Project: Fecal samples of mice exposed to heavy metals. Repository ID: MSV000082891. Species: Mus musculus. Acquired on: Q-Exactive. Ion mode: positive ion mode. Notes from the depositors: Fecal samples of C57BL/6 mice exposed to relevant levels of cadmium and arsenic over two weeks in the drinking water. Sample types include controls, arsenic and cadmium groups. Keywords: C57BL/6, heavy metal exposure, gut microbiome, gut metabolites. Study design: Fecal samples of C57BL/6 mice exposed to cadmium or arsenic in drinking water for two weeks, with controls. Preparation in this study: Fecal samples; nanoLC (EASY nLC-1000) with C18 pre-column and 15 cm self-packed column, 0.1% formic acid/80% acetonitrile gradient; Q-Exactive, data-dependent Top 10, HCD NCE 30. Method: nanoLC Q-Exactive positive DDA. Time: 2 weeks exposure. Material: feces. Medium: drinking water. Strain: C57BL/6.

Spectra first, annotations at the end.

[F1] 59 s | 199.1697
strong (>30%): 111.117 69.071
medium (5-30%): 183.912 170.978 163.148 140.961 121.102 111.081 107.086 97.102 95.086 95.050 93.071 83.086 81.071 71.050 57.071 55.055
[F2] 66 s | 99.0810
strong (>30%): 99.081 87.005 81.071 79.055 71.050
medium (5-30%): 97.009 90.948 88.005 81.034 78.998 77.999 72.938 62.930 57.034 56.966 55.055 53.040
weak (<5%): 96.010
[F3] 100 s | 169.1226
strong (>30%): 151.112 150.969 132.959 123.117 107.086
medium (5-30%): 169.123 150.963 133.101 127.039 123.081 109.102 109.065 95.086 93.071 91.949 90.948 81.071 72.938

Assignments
F1 (199.1697): Composition C12H23O2+; not identified further.
Assigned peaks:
m/z 163.148 C12H19+ (2 H2O lost)
m/z 121.102 C9H13+ (C3H10O2 lost)
m/z 111.117 C8H15+ (C4H8O2 lost)
m/z 111.081 C7H11O+ (C5H12O lost)
m/z 107.086 C8H11+ (C4H12O2 lost)
m/z 97.102 C7H13+
m/z 95.086 C7H11+
m/z 95.050 C6H7O+
m/z 93.071 C7H9+
m/z 83.086 C6H11+
m/z 81.071 C6H9+
m/z 71.050 C4H7O+
m/z 69.071 C5H9+
m/z 57.071 C4H9+
m/z 55.055 C4H7+
F2 (99.0810): Composition C6H11O+; not identified further.
Assigned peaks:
m/z 99.081 C6H11O+ (precursor)
m/z 81.071 C6H9+ (H2O lost)
m/z 71.050 C4H7O+ (C2H4 lost)
m/z 57.034 C3H5O+ (C3H6 lost)
m/z 55.055 C4H7+ (C2H4O lost)
m/z 53.040 C4H5+ (C2H6O lost)
F3 (169.1226): C10H17O2+; most likely C10H16O2 as [M+H]+. No structure assigned.
Assigned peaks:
m/z 169.123 C10H17O2+ (precursor)
m/z 151.112 C10H15O+ (H2O lost)
m/z 133.101 C10H13+ (2 H2O lost)
m/z 123.117 C9H15+ (CH2O2 lost)
m/z 123.081 C8H11O+ (C2H6O lost)
m/z 109.102 C8H13+ (C2H4O2 lost)
m/z 109.065 C7H9O+ (C3H8O lost)
m/z 107.086 C8H11+ (C2H6O2 lost)
m/z 95.086 C7H11+ (C3H6O2 lost)
m/z 93.071 C7H9+ (C3H8O2 lost)
m/z 81.071 C6H9+ (C4H8O2 lost)
